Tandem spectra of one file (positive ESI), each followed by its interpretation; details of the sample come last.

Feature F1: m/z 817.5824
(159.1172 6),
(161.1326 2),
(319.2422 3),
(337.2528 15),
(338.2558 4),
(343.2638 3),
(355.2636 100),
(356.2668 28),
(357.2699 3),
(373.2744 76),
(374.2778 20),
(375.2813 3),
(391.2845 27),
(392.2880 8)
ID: The ion is C48H81O10+. Likely class: Steroids and steroid derivatives. (p = 1.00). Retention time: 5.0 min.
Chance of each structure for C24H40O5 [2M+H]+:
- cholic acid, CC(CCC(=O)O)C1CCC2C3C(O)CC4CC(O)CCC4(C)C3CC(O)C12C: 0.30
- none of these: 0.70
Peak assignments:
- 159.1172 C12H15+
- 337.2528 C24H33O+
- 355.2636 C24H35O2+
- 373.2744 C24H37O3+
- 391.2845 C24H39O4+

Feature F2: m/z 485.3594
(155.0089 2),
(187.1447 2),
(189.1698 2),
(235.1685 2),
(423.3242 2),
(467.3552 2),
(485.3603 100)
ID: No confident match or formula. Retention time: 7.2 min.

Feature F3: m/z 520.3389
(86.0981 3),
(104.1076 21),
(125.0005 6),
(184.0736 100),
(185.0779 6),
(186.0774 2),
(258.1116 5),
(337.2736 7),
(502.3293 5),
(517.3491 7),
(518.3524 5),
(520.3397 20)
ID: lysophosphatidylcholine; LPC 18:2; C26H50NO7P; [M+H]+. Retention time: 6.3 min.
Peak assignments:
- 104.1076 C5H14NO+
- 125.0005 C2H6O4P+
- 184.0736 C5H15NO4P+
- 258.1116 C15H16NO3+
- 337.2736 C21H37O3+
- 502.3293 C26H49NO6P+ (loss of H2O)
- 520.3397 C26H51NO7P+ precursor

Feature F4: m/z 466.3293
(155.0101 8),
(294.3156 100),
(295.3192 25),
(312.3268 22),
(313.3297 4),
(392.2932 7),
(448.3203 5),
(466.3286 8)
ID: Ion C23H49NO6P+, likely [M+H]+ of C23H48NO6P; structure open. (p = 0.98). Retention time: 7.2 min.
Chance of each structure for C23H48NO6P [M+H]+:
- CCCCCCCCC=CCCCCCCCCNCCOP(=O)(O)OCC(O)CO (in silico): 0.09
- none of these: 0.91
Peak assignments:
- 155.0101 C3H8O5P+
- 294.3156 C20H40N+
- 312.3268 C20H42NO+
- 392.2932 C20H43NO4P+ (loss of C3H6O2)
- 448.3203 C23H47NO5P+ (loss of H2O)
- 466.3286 C23H49NO6P+ precursor

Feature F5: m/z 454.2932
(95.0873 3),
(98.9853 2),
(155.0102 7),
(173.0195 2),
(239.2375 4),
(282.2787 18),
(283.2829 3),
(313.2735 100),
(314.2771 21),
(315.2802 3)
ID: Lipid: LPE 16:0 (C21H44NO7P, [M+H]+). Retention time: 6.4 min.
Peak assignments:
- 155.0102 C3H8O5P+
- 282.2787 C18H36NO+
- 313.2735 C19H37O3+

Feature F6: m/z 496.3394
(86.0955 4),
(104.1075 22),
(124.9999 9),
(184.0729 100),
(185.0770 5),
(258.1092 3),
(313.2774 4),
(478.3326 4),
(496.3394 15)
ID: Lipid: LPC 16:0 (C24H50NO7P, [M+H]+). Retention time: 6.5 min.
Peak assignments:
- 86.0955 C5H12N+
- 104.1075 C5H14NO+
- 124.9999 C2H6O4P+
- 184.0729 C5H15NO4P+
- 496.3394 C24H51NO7P+ precursor

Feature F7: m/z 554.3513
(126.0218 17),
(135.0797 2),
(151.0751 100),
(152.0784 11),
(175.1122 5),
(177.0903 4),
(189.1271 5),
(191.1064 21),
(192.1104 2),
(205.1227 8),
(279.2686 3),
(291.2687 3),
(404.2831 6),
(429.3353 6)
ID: Ion C30H52NO6S+, likely [M+H]+ of C30H51NO6S; structure open. Likely class: Prenol lipids. (p = 0.99). Retention time: 6.8 min.
Chance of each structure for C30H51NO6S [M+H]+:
- Cc1c(O)cc2c(c1C)OC(C)(CCCC(C)CCCC(C)CCCC(C)C(=O)NCCS(=O)(=O)O)CC2 (in silico): 0.21
- none of these: 0.79
Peak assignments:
- 126.0218 C2H8NO3S+
- 151.0751 C9H11O2+
- 175.1122 C12H15O+
- 177.0903 C11H13O2+
- 189.1271 C13H17O+
- 191.1064 C12H15O2+
- 205.1227 C13H17O2+
- 404.2831 C21H42NO4S+
- 429.3353 C28H45O3+

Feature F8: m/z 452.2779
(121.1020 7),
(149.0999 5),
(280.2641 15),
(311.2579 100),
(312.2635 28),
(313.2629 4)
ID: LPE 16:1, C21H42NO7P, [M+H]+; lysophosphatidylethanolamine by its class-specific fragments. Retention time: 6.0 min.
Peak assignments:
- 121.1020 C9H13+
- 280.2641 C18H34NO+
- 311.2579 C19H35O3+

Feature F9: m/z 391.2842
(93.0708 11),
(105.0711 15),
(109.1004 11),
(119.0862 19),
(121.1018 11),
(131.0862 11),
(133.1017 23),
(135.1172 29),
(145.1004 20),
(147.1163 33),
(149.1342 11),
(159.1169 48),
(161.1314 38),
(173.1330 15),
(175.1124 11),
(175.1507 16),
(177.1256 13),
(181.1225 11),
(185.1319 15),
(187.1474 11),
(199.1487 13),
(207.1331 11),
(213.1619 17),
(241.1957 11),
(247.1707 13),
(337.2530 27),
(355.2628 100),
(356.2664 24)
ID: Ion C24H39O4+, likely [M+H]+ of C24H38O4; structure open. (p = 0.80). Retention time: 4.8 min.
Chance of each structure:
- CC(CCC(=O)O)C1CCC2C3CC(=O)C4CC(O)CCC4(C)C3CCC12C as [M+H]+: 0.16
- 3beta,7beta-Dihydroxychol-5-en-24-oic Acid, CC(CCC(=O)O)C1CCC2C3C(O)C=C4CC(O)CCC4(C)C3CCC12C as [M+H]+: 0.06
- Muricholic acid, CC(CCC(=O)O)C1CCC2C3C(O)C(O)C4CC(O)CCC4(C)C3CCC12C as [M+H-H2O]+: 0.04
- 12alpha-hydroxy-3-oxo-5beta-cholan-24-oate, CC(CCC(=O)O)C1CCC2C3CCC4CC(=O)CCC4(C)C3CC(O)C12C as [M+H]+: 0.04
- none of these: 0.70
Peak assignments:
- 93.0708 C7H9+
- 109.1004 C8H13+
- 119.0862 C9H11+
- 121.1018 C9H13+
- 131.0862 C10H11+
- 133.1017 C10H13+
- 135.1172 C10H15+
- 145.1004 C11H13+
- 147.1163 C11H15+
- 159.1169 C12H15+
- 173.1330 C13H17+
- 175.1124 C12H15O+
- 181.1225 C11H17O2+
- 185.1319 C14H17+
- 187.1474 C14H19+
- 199.1487 C15H19+
- 241.1957 C18H25+
- 337.2530 C24H33O+ (loss of 3 H2O)
- 355.2628 C24H35O2+ (loss of 2 H2O)

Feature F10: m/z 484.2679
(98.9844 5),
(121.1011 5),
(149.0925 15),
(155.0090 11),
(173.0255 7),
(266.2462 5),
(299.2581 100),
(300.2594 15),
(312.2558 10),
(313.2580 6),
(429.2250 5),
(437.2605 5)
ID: The ion is C21H43NO9P+. (p = 1.00). Retention time: 6.0 min.
Peak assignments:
- 98.9844 H4O4P+
- 121.1011 C9H13+
- 299.2581 C18H35O3+
- 429.2250 C18H38O9P+ (loss of C3H5N)

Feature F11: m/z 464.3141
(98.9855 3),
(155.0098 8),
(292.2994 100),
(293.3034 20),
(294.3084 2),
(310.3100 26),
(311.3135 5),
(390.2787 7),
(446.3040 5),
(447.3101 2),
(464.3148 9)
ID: Ion C23H47NO6P+, likely [M+H]+ of C23H46NO6P; structure open. (p = 0.99). Retention time: 6.8 min.
Chance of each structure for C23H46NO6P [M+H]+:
- CCCCCC=CCC=CCCCCCCCCNCCOP(=O)(O)OCC(O)CO (in silico): 0.14
- none of these: 0.86
Peak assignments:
- 155.0098 C3H8O5P+
- 292.2994 C20H38N+
- 310.3100 C20H40NO+
- 446.3040 C23H45NO5P+ (loss of H2O)
- 464.3148 C23H47NO6P+ precursor

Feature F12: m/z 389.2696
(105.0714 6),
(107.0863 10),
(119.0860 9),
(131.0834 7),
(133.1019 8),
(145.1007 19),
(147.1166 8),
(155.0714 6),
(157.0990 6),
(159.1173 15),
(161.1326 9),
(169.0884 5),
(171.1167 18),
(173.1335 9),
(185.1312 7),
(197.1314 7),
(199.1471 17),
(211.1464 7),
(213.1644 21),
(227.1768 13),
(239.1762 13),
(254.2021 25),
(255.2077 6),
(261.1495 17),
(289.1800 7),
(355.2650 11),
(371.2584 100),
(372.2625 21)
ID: The ion is C24H37O4+. (p = 0.99). Retention time: 4.6 min.
Chance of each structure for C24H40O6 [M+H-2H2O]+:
- CC(CCC(=O)OO)C1CCC2C3C(O)CC4CC(O)CCC4(C)C3CC(O)C12C: 0.10
- alpha-Phocaecholic acid, CC(CC(O)C(=O)O)C1CCC2C3C(O)CC4CC(O)CCC4(C)C3CC(O)C12C: 0.07
- none of these: 0.83
Peak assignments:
- 107.0863 C8H11+
- 119.0860 C9H11+
- 133.1019 C10H13+
- 145.1007 C11H13+
- 147.1166 C11H15+
- 159.1173 C12H15+
- 161.1326 C12H17+
- 171.1167 C13H15+
- 173.1335 C13H17+
- 213.1644 C16H21+
- 254.2021 C19H26+•
- 261.1495 C16H21O3+
- 289.1800 C18H25O3+
- 371.2584 C24H35O3+ (loss of H2O)

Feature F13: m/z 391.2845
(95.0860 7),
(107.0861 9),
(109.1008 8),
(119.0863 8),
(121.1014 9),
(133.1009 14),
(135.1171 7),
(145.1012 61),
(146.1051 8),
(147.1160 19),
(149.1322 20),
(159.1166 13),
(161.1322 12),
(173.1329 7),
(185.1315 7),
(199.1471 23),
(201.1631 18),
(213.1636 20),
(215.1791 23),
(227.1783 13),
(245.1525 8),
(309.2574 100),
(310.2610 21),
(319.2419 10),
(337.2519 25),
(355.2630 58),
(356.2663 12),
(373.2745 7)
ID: Neutral formula C24H38O4 ([M+H]+); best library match 12-Ketolithocholic acid, SMILES CC(CCC(=O)O)C1CCC2C3CCC4CC(O)CCC4(C)C3CC(=O)C12C. Retention time: 5.7 min.
Peak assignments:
- 95.0860 C7H11+
- 107.0861 C8H11+
- 109.1008 C8H13+
- 119.0863 C9H11+
- 121.1014 C9H13+
- 133.1009 C10H13+
- 135.1171 C10H15+
- 145.1012 C11H13+
- 147.1160 C11H15+
- 149.1322 C11H17+
- 159.1166 C12H15+
- 161.1322 C12H17+
- 173.1329 C13H17+
- 201.1631 C15H21+
- 213.1636 C16H21+
- 215.1791 C16H23+
- 309.2574 C23H33+ (loss of CH6O4)
- 319.2419 C24H31+ (loss of H8O4)
- 337.2519 C24H33O+ (loss of 3 H2O)
- 355.2630 C24H35O2+ (loss of 2 H2O)
- 373.2745 C24H37O3+ (loss of H2O)

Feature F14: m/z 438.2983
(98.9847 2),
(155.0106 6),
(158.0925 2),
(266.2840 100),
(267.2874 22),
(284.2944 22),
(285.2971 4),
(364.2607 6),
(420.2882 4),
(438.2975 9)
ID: [M+H]+ of LPE O-16:1, C21H44NO6P; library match, given at the level the spectrum supports. The chain is known only by its carbons and double bonds. Retention time: 6.6 min.
Peak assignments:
- 98.9847 H4O4P+
- 155.0106 C3H8O5P+
- 266.2840 C18H36N+
- 284.2944 C18H38NO+
- 364.2607 C18H39NO4P+ (loss of C3H6O2)
- 420.2882 C21H43NO5P+ (loss of H2O)
- 438.2975 C21H45NO6P+ precursor

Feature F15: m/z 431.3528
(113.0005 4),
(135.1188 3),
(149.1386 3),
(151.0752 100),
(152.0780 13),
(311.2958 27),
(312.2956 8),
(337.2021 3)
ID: The ion is C28H47O3+. (p = 0.92). Retention time: 7.8 min.
Chance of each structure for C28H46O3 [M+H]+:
- Cc1c(O)cc2c(c1C)OC(C)(CCCC(C)CCCC(C)CCCC(C)C)CC2=O: 0.07
- CC(=CCC1=C(O)C(C)=C(C)C(=O)C1=O)CCCC(C)CCCC(C)CCCC(C)C: 0.05
- Cc1c(O)cc2c(c1C)OC(C)(CCCC(C)CCCC(C)CCC1OC1(C)C)CC2 (in silico): 0.03
- Cc1c(O)cc2c(c1C)OC(C)(CCCC(C)CCCC(C)CCCC(C)C=O)CC2 (in silico): 0.03
- none of these: 0.82
Peak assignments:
- 151.0752 C9H11O2+

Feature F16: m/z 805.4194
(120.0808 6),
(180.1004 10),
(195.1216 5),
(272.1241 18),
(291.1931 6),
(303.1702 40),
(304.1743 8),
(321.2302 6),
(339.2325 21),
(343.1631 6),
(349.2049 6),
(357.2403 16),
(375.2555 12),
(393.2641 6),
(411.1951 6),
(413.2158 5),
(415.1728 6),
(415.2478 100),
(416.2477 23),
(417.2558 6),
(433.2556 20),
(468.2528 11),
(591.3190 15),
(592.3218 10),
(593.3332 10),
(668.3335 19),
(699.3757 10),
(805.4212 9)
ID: Unassigned. Retention time: 4.5 min.

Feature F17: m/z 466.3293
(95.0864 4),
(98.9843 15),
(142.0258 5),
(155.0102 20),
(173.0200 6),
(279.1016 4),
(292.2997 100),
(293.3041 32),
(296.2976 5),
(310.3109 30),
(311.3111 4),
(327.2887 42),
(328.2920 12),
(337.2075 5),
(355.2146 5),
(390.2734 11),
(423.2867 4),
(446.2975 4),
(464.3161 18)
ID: Ion C23H49NO6P+, likely [M+H]+ of C23H48NO6P; structure open. (p = 0.99). Retention time: 6.7 min.
Peak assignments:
- 95.0864 C7H11+
- 98.9843 H4O4P+
- 142.0258 C2H9NO4P+
- 155.0102 C3H8O5P+
- 173.0200 C3H10O6P+
- 292.2997 C20H38N+
- 310.3109 C20H40NO+
- 327.2887 C20H39O3+
- 423.2867 C21H44O6P+ (loss of C2H5N)

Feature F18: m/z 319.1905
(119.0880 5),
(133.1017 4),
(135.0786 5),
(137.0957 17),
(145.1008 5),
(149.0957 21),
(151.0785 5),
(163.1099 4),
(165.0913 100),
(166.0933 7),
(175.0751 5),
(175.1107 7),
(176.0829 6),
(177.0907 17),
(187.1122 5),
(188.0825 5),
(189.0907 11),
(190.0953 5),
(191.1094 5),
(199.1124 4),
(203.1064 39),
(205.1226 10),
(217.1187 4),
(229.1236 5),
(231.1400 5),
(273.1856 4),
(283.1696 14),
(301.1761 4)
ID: Ion C19H27O4+, likely [M+H]+ of C19H26O4; structure open. (p = 0.81). Retention time: 5.2 min.
Chance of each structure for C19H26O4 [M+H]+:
- Cc1c(C)c2c(c(C)c1O)C=CC(C)(CCCC(C)C(=O)O)O2 (in silico): 0.12
- none of these: 0.88
Peak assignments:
- 137.0957 C9H13O+
- 145.1008 C11H13+
- 149.0957 C10H13O+
- 165.0913 C10H13O2+
- 175.0751 C11H11O2+
- 177.0907 C11H13O2+
- 187.1122 C13H15O+
- 189.0907 C12H13O2+
- 199.1124 C14H15O+
- 203.1064 C13H15O2+
- 205.1226 C13H17O2+
- 273.1856 C18H25O2+ (loss of CH2O2)
- 283.1696 C19H23O2+ (loss of 2 H2O)

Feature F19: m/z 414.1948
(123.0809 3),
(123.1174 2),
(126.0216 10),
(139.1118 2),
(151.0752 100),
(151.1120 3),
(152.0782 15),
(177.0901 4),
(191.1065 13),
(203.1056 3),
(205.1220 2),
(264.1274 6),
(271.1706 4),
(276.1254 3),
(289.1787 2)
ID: The ion is C20H32NO6S+. (p = 0.97). Retention time: 4.2 min.
Peak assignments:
- 126.0216 C2H8NO3S+
- 151.0752 C9H11O2+
- 191.1065 C12H15O2+
- 264.1274 C11H22NO4S+

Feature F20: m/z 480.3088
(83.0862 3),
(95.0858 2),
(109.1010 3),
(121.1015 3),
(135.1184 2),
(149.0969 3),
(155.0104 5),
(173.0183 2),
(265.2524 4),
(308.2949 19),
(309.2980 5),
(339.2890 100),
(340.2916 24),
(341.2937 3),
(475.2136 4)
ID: LPE 18:1, C23H46NO7P, [M+H]+; lysophosphatidylethanolamine by its class-specific fragments. Retention time: 6.6 min.
Peak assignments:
- 155.0104 C3H8O5P+
- 265.2524 C18H33O+
- 308.2949 C20H38NO+
- 339.2890 C21H39O3+

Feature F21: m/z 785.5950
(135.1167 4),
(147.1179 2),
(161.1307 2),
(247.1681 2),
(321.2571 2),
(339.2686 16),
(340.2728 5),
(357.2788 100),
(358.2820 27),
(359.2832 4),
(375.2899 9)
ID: The ion is C48H81O8+. (p = 1.00). Retention time: 5.6 min.
Chance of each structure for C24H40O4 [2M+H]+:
- ChenoDeoxyCholic acid, CC(CCC(=O)O)C1CCC2C3C(O)CC4CC(O)CCC4(C)C3CCC12C: 0.30
- Hyodeoxycholic acid, CC(CCC(=O)O)C1CCC2C3CC(O)C4CC(O)CCC4(C)C3CCC12C: 0.06
- none of these: 0.64
Peak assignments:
- 339.2686 C24H35O+
- 357.2788 C24H37O2+
- 375.2899 C24H39O3+

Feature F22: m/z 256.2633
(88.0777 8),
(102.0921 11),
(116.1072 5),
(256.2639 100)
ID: Ion C16H34NO+, likely [M+H]+ of C16H33NO; structure open. (p = 0.99). Retention time: 7.8 min.
Peak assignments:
- 102.0921 C5H12NO+
- 116.1072 C6H14NO+
- 256.2639 C16H34NO+ precursor

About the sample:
Organism or sample type: Mus musculus
Acquired on: impact
Preparation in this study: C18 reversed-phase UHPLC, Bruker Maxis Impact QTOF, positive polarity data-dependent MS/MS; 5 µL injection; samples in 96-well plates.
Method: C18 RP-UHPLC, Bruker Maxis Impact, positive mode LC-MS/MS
